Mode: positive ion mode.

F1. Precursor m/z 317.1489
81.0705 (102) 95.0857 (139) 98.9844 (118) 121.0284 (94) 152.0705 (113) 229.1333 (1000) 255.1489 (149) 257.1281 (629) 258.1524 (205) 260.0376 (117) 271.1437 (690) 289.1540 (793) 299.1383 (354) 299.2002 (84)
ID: C17H21N2O4+; most likely C17H20N2O4 as [M+H]+. No structure assigned. Class: Tetrapyrroles and derivatives. Confidence 0.82. Elutes at 697 s.
Peaks:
- 81.0705 C6H9+
- 95.0857 C7H11+
- 121.0284 C7H5O2+
- 152.0705 C8H10NO2+
- 229.1333 C14H17N2O+
- 255.1489 C16H19N2O+
- 257.1281 C15H17N2O2+
- 271.1437 C16H19N2O2+
- 289.1540 C16H21N2O3+
- 299.1383 C17H19N2O3+
Possible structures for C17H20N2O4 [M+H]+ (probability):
- CCC1=C(C)C(=O)NC1=Cc1[nH]c(C=O)c(CCC(=O)O)c1C (in silico) 11%
- CCC1=C(C)C(=Cc2[nH]c(C=O)c(CCC(=O)O)c2C)NC1=O (in silico) 5%
- not listed 84%

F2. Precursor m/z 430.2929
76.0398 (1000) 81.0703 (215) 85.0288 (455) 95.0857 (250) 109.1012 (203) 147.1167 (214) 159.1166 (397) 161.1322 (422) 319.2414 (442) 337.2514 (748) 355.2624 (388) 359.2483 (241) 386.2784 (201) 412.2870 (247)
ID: Composition C26H40NO4+; not identified further. Class: Steroids and steroid derivatives. Confidence 1.00. Elutes at 691 s.
Peaks:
- 76.0398 C2H6NO2+
- 81.0703 C6H9+
- 85.0288 C4H5O2+
- 95.0857 C7H11+
- 109.1012 C8H13+
- 147.1167 C11H15+
- 159.1166 C12H15+
- 161.1322 C12H17+
- 319.2414 C24H31+
- 337.2514 C24H33O+
- 355.2624 C24H35O2+

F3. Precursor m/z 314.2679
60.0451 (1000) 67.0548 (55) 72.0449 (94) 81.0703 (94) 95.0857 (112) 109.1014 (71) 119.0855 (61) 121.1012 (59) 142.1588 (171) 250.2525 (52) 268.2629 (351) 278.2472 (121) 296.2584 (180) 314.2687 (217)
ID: Composition C18H36NO3+; not identified further. Confidence 1.00. Elutes at 694 s.
Peaks:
- 60.0451 C2H6NO+
- 67.0548 C5H7+
- 72.0449 C3H6NO+
- 81.0703 C6H9+
- 95.0857 C7H11+
- 109.1014 C8H13+
- 119.0855 C9H11+
- 121.1012 C9H13+
- 142.1588 C9H20N+
- 250.2525 C17H32N+
- 268.2629 C17H34NO+
- 278.2472 C18H32NO+
- 296.2584 C18H34NO2+
- 314.2687 C18H36NO3+ (precursor)

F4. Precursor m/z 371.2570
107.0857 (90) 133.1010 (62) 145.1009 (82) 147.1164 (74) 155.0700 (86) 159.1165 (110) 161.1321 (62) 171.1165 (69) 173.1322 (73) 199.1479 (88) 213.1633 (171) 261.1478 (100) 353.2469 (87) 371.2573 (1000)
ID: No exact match. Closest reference: 12-Ketolithocholic acid, CC(CCC(=O)O)C1CCC2C3CCC4CC(O)CCC4(C)C3CC(=O)C12C ([M+H-2H2O]+ 355.2632), shifted by +15.9949 (+O). That gives C24H35O3+. Treat the relationship as a lead only. Elutes at 692 s.
Peaks:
- 107.0857 C8H11+
- 133.1010 C10H13+
- 145.1009 C11H13+
- 147.1164 C11H15+
- 159.1165 C12H15+
- 161.1321 C12H17+
- 171.1165 C13H15+
- 173.1322 C13H17+
- 199.1479 C15H19+
- 213.1633 C16H21+
- 261.1478 C16H21O3+
- 353.2469 C24H33O2+
- 371.2573 C24H35O3+ (precursor)

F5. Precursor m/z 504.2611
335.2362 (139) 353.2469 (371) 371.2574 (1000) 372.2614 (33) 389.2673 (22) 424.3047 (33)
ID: No confident match or formula. Elutes at 698 s.

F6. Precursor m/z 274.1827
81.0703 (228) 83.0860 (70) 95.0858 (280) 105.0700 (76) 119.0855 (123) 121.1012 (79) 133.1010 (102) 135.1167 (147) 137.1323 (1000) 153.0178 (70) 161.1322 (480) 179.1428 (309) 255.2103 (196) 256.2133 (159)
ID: Composition C14H28NO2S+; not identified further. Confidence 0.96. Elutes at 693 s.
Peaks:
- 81.0703 C6H9+
- 83.0860 C6H11+
- 95.0858 C7H11+
- 105.0700 C8H9+
- 119.0855 C9H11+
- 121.1012 C9H13+
- 133.1010 C10H13+
- 135.1167 C10H15+
- 137.1323 C10H17+
- 161.1322 C12H17+
- 179.1428 C12H19O+

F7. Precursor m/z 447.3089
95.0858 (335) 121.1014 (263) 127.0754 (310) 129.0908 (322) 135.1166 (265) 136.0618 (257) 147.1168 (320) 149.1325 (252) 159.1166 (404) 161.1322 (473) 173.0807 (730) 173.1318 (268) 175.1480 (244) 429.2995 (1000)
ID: Composition C27H43O5+; not identified further. Class: Steroids and steroid derivatives. Confidence 1.00. Elutes at 699 s.
Peaks:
- 95.0858 C7H11+
- 121.1014 C9H13+
- 127.0754 C7H11O2+
- 129.0908 C7H13O2+
- 135.1166 C10H15+
- 147.1168 C11H15+
- 149.1325 C11H17+
- 159.1166 C12H15+
- 161.1322 C12H17+
- 173.0807 C8H13O4+
- 173.1318 C13H17+
- 175.1480 C13H19+
- 429.2995 C27H41O4+

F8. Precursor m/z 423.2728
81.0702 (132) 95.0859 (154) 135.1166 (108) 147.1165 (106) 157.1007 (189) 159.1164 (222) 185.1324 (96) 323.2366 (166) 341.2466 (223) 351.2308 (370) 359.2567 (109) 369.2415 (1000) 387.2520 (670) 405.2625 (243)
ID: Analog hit: a known compound | CC(CCC(=O)O)C1CCC2C3C(=O)C(O)C4CC(O)CCC4(C)C3CCC12C | [M+H]+ | delta +15.9949 | +O. That gives C24H38O6 ([M+H]+). Suggests an extra oxygen (hydroxylated or oxidized form). The scaffold is a hypothesis. Elutes at 691 s.
Peaks:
- 81.0702 C6H9+
- 95.0859 C7H11+
- 135.1166 C10H15+
- 147.1165 C11H15+
- 157.1007 C12H13+
- 159.1164 C12H15+
- 185.1324 C14H17+
- 323.2366 C23H31O+
- 341.2466 C23H33O2+
- 351.2308 C24H31O2+
- 369.2415 C24H33O3+
- 387.2520 C24H35O4+
- 405.2625 C24H37O5+

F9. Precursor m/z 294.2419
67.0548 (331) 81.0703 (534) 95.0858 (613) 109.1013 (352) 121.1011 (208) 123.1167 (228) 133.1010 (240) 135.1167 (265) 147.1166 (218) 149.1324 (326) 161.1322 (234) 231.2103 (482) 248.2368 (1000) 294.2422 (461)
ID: Composition C18H32NO2+; not identified further. Confidence 1.00. Elutes at 697 s.
Peaks:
- 67.0548 C5H7+
- 81.0703 C6H9+
- 95.0858 C7H11+
- 109.1013 C8H13+
- 121.1011 C9H13+
- 123.1167 C9H15+
- 133.1010 C10H13+
- 135.1167 C10H15+
- 147.1166 C11H15+
- 149.1324 C11H17+
- 161.1322 C12H17+
- 231.2103 C17H27+
- 248.2368 C17H30N+
- 294.2422 C18H32NO2+ (precursor)
Possible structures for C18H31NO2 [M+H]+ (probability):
- 2-aminooctadeca-9,12,15-trienoic acid, CCC=CCC=CCC=CCCCCCCC(N)C(=O)O 14%
- not listed 86%

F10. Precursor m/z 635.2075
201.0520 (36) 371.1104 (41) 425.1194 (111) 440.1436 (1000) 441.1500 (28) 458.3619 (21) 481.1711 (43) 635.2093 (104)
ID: C32H36NaO12+; most likely C32H36O12 as [M+Na]+. No structure assigned. Class: Furanoid lignans. Confidence 0.97. Elutes at 690 s.
Peaks:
- 371.1104 C18H20NaO7+
- 425.1194 C21H22NaO8+
- 440.1436 C22H25NaO8+•
- 481.1711 C23H29O11+
- 635.2093 C32H36NaO12+ (precursor)

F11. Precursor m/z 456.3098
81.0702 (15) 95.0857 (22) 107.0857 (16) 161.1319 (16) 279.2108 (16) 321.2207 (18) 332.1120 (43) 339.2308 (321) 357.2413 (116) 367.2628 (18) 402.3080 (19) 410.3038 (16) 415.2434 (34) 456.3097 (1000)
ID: Composition C28H42NO4+; not identified further. Confidence 0.91. Elutes at 688 s.
Peaks:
- 81.0702 C6H9+
- 95.0857 C7H11+
- 107.0857 C8H11+
- 161.1319 C12H17+
- 279.2108 C21H27+
- 321.2207 C23H29O+
- 339.2308 C23H31O2+
- 357.2413 C23H33O3+
- 367.2628 C25H35O2+
- 410.3038 C27H40NO2+
- 456.3097 C28H42NO4+ (precursor)

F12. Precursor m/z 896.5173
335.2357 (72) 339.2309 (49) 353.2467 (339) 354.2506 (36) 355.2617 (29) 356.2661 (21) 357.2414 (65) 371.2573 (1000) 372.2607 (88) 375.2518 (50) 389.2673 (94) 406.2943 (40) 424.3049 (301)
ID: No annotation. Elutes at 699 s.

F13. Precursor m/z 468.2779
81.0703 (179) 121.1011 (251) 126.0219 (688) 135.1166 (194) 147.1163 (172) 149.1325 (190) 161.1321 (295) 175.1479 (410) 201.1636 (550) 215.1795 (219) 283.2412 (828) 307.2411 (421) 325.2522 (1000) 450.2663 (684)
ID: Level 2: C25H43NO6S | [M+H-H2O]+ | CC(CC(=O)NCCS(=O)(=O)O)C1CCC2C3C(O)CC4CC(O)CCC4(C)C3CCC12C. Elutes at 692 s.
Peaks:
- 121.1011 C9H13+
- 126.0219 C2H8NO3S+
- 135.1166 C10H15+
- 147.1163 C11H15+
- 149.1325 C11H17+
- 161.1321 C12H17+
- 175.1479 C13H19+
- 201.1636 C15H21+
- 215.1795 C16H23+
- 283.2412 C21H31+
- 307.2411 C23H31+
- 325.2522 C23H33O+
- 450.2663 C25H40NO4S+

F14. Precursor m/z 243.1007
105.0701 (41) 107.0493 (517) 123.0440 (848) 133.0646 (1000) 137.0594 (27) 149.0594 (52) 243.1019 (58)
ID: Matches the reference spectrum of Equol. Formula C15H14O3, ion [M+H]+, structure c1(O)ccc2c(c1)OCC(c1ccc(O)cc1)C2. (Phenylpropanoids and polyketides > Isoflavonoids). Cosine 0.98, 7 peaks. Elutes at 698 s.
Peaks:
- 105.0701 C8H9+
- 107.0493 C7H7O+ hydroxybenzyl
- 123.0440 C7H7O2+
- 133.0646 C9H9O+
- 137.0594 C8H9O2+
- 149.0594 C9H9O2+ from *C1COc2cc(O)ccc2C1
- 243.1019 C15H15O3+ (precursor)

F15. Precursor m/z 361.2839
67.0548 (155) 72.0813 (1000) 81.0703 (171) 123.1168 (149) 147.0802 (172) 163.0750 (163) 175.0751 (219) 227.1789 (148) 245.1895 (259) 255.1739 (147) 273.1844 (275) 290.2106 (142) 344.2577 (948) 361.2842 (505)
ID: Composition C22H37N2O2+; not identified further. Confidence 0.99. Elutes at 697 s.
Peaks:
- 67.0548 C5H7+
- 72.0813 C4H10N+
- 81.0703 C6H9+
- 123.1168 C9H15+
- 147.0802 C10H11O+
- 163.0750 C10H11O2+
- 175.0751 C11H11O2+
- 227.1789 C17H23+
- 245.1895 C17H25O+
- 273.1844 C18H25O2+
- 290.2106 C18H28NO2+
- 344.2577 C22H34NO2+
- 361.2842 C22H37N2O2+ (precursor)

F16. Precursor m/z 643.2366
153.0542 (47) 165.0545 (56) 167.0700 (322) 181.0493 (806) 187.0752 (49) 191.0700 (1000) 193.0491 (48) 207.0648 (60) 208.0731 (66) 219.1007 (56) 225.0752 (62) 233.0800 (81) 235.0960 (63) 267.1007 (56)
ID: [M+H]+ of HDPP-syringaresinol (C33H38O13); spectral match. COc1cc(C(=O)C(CO)Oc2c(OC)cc(C3OCC4C(c5cc(OC)c(O)c(OC)c5)OCC34)cc2OC)cc(OC)c1O. Elutes at 687 s.
Peaks:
- 153.0542 C8H9O3+ from *c1cc(OC)c(O)c(OC)c1
- 165.0545 C9H9O3+
- 167.0700 C9H11O3+
- 181.0493 C9H9O4+ from *C(=O)c1cc(OC)c(O)c(OC)c1
- 187.0752 C12H11O2+
- 191.0700 C11H11O3+
- 207.0648 C11H11O4+
- 219.1007 C13H15O3+
- 225.0752 C11H13O5+ from *C(CO)C(=O)c1cc(OC)c(O)c(OC)c1
- 233.0800 C13H13O4+
- 235.0960 C13H15O4+
- 267.1007 C17H15O3+

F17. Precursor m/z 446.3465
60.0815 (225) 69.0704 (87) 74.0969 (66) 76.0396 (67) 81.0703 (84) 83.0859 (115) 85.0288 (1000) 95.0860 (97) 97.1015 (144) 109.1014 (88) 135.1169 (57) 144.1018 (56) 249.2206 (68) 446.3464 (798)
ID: Lipid: CAR 17:0;O2 (C24H47NO6, [M+H]+). The places of the oxygens and of any double bond are not determined. Elutes at 693 s.
Peaks:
- 60.0815 C3H10N+
- 69.0704 C5H9+
- 74.0969 C4H12N+
- 76.0396 C2H6NO2+
- 81.0703 C6H9+
- 83.0859 C6H11+
- 85.0288 C4H5O2+
- 95.0860 C7H11+
- 97.1015 C7H13+
- 109.1014 C8H13+
- 135.1169 C10H15+
- 144.1018 C7H14NO2+
- 446.3464 C24H48NO6+ (precursor)

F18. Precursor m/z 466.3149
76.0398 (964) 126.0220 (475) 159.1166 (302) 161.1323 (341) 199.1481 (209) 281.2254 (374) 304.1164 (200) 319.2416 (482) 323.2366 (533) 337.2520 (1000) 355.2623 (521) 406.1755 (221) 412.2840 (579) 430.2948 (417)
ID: [M+H]+ of C26H43NO6: glycohyocholic acid, CC(CCC(=O)NCC(=O)O)C1CCC2C3C(O)C(O)C4CC(O)CCC4(C)C3CCC12C, or an isomer much like it. Class: Steroids and steroid derivatives. Confidence 0.93. Elutes at 692 s.
Peaks:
- 76.0398 C2H6NO2+
- 159.1166 C12H15+
- 161.1323 C12H17+
- 199.1481 C15H19+
- 319.2416 C24H31+
- 323.2366 C23H31O+
- 337.2520 C24H33O+
- 355.2623 C24H35O2+
- 412.2840 C26H38NO3+
- 430.2948 C26H40NO4+
Possible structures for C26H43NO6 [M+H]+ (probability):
- glycohyocholic acid, CC(CCC(=O)NCC(=O)O)C1CCC2C3C(O)C(O)C4CC(O)CCC4(C)C3CCC12C 33%
- not listed 67%

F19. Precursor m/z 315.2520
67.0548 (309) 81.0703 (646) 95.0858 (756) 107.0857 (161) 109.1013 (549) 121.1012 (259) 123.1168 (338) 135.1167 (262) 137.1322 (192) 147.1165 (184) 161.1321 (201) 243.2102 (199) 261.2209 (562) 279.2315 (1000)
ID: C18H35O4+; most likely C18H34O4 as [M+H]+. No structure assigned. Confidence 0.81. Elutes at 699 s.
Peaks:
- 67.0548 C5H7+
- 81.0703 C6H9+
- 95.0858 C7H11+
- 107.0857 C8H11+
- 109.1013 C8H13+
- 121.1012 C9H13+
- 123.1168 C9H15+
- 135.1167 C10H15+
- 137.1322 C10H17+
- 147.1165 C11H15+
- 161.1321 C12H17+
- 243.2102 C18H27+
- 261.2209 C18H29O+
- 279.2315 C18H31O2+
Possible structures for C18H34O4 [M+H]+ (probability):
- 18-hydroxy-(9,10)-epoxy-octadecanoate, O=C(O)CCCCCCCC1OC1CCCCCCCCO 10%
- not listed 90%

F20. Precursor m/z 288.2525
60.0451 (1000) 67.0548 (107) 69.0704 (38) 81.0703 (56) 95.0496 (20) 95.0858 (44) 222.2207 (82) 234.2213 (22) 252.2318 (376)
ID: C16H34NO3+; most likely C16H33NO3 as [M+H]+. No structure assigned. Confidence 0.98. Elutes at 695 s.
Peaks:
- 60.0451 C2H6NO+
- 67.0548 C5H7+
- 81.0703 C6H9+
- 95.0858 C7H11+
- 222.2207 C15H28N+
- 252.2318 C16H30NO+

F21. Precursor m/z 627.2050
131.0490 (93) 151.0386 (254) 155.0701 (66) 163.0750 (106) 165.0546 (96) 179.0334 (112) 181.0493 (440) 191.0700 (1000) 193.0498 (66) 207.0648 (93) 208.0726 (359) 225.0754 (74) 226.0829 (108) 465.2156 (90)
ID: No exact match. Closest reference: HDPP-syringaresinol, COc1cc(C(=O)C(CO)Oc2c(OC)cc(C3OCC4C(c5cc(OC)c(O)c(OC)c5)OCC34)cc2OC)cc(OC)c1O ([M+H]+ 643.2385), shifted by -16.0313 (-CH4). That gives C32H34O13 ([M+H]+). The link is tentative. Elutes at 688 s.
Peaks:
- 131.0490 C9H7O+
- 151.0386 C8H7O3+
- 155.0701 C8H11O3+
- 163.0750 C10H11O2+
- 165.0546 C9H9O3+
- 179.0334 C9H7O4+
- 181.0493 C9H9O4+
- 191.0700 C11H11O3+
- 193.0498 C10H9O4+
- 207.0648 C11H11O4+
- 208.0726 C11H12O4+•
- 225.0754 C11H13O5+
- 226.0829 C11H14O5+•

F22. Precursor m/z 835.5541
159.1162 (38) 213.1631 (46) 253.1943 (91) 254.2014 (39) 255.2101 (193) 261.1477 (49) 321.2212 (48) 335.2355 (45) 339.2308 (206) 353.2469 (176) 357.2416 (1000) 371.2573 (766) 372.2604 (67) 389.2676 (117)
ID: No annotation. Elutes at 690 s.

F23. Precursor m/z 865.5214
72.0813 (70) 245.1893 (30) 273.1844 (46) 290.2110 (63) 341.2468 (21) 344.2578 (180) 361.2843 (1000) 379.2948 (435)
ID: Unassigned. Elutes at 699 s.

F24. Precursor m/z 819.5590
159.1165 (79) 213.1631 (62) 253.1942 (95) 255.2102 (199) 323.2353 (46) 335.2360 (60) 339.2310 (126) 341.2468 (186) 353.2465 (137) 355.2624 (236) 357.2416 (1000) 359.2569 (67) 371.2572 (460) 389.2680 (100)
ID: No confident match or formula. Elutes at 690 s.

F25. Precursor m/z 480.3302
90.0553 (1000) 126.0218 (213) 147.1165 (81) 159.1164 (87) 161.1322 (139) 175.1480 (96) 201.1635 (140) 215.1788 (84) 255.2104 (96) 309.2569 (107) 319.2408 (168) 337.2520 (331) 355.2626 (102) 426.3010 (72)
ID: C27H46NO6+; most likely C27H45NO6 as [M+H]+. No structure assigned. Class: Steroids and steroid derivatives. Confidence 0.96. Elutes at 689 s.
Peaks:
- 90.0553 C3H8NO2+
- 147.1165 C11H15+
- 159.1164 C12H15+
- 161.1322 C12H17+
- 175.1480 C13H19+
- 201.1635 C15H21+
- 215.1788 C16H23+
- 255.2104 C19H27+
- 319.2408 C24H31+
- 337.2520 C24H33O+
- 355.2626 C24H35O2+
- 426.3010 C27H40NO3+

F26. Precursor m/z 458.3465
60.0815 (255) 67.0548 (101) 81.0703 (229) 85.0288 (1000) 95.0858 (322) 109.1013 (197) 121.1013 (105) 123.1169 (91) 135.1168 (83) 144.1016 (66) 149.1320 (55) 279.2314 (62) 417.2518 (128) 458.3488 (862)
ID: acylcarnitine; CAR 18:1;O2; C25H47NO6; [M+H]+. Elutes at 697 s.
Peaks:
- 60.0815 C3H10N+
- 67.0548 C5H7+
- 81.0703 C6H9+
- 85.0288 C4H5O2+
- 95.0858 C7H11+
- 109.1013 C8H13+
- 121.1013 C9H13+
- 123.1169 C9H15+
- 135.1168 C10H15+
- 144.1016 C7H14NO2+
- 149.1320 C11H17+
- 279.2314 C18H31O2+
- 458.3488 C25H48NO6+ (precursor)

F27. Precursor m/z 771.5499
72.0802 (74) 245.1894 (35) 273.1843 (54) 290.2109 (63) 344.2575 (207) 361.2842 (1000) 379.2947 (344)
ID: Not annotated. Elutes at 697 s.

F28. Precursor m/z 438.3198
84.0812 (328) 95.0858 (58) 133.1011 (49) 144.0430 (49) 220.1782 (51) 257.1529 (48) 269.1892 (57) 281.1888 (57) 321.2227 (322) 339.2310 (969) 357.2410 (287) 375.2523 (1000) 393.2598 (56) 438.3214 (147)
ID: Composition C25H44NO5+; not identified further. Confidence 0.93. Elutes at 698 s.
Peaks:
- 95.0858 C7H11+
- 133.1011 C10H13+
- 339.2310 C23H31O2+
- 357.2410 C23H33O3+
- 375.2523 C23H35O4+
- 438.3214 C25H44NO5+ (precursor)

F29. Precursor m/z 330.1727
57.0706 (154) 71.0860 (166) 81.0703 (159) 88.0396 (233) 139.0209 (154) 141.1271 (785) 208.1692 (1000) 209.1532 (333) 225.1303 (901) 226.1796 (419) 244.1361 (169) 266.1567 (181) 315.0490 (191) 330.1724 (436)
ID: Composition C16H28NO4S+; not identified further. Class: Carboxylic acids and derivatives. Confidence 0.99. Elutes at 697 s.
Peaks:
- 57.0706 C4H9+
- 71.0860 C5H11+
- 81.0703 C6H9+
- 88.0396 C3H6NO2+
- 139.0209 C7H7OS+
- 141.1271 C9H17O+
- 208.1692 C13H22NO+
- 209.1532 C13H21O2+
- 225.1303 C13H21OS+
- 226.1796 C13H24NO2+
- 244.1361 C12H22NO2S+
- 266.1567 C15H24NOS+
- 330.1724 C16H28NO4S+ (precursor)

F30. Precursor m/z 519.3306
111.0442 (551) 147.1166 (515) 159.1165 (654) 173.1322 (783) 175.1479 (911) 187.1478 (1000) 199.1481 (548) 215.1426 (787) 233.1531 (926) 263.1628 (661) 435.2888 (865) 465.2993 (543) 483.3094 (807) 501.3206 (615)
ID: Tentative composition C30H47O7+. Confidence 0.88. Elutes at 699 s.
Peaks:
- 111.0442 C6H7O2+
- 147.1166 C11H15+
- 159.1165 C12H15+
- 173.1322 C13H17+
- 175.1479 C13H19+
- 187.1478 C14H19+
- 199.1481 C15H19+
- 215.1426 C15H19O+
- 233.1531 C15H21O2+
- 435.2888 C29H39O3+
- 465.2993 C30H41O4+
- 483.3094 C30H43O5+
- 501.3206 C30H45O6+

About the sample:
Organism or sample type: Mus musculus
Run details: treatment: high-fat diet
Data set: The effect of Hyperoside in High-fat Fed mus on Metabolism
Keywords: hyperin, intestinal flora, transcriptomics, metabolomics
Repository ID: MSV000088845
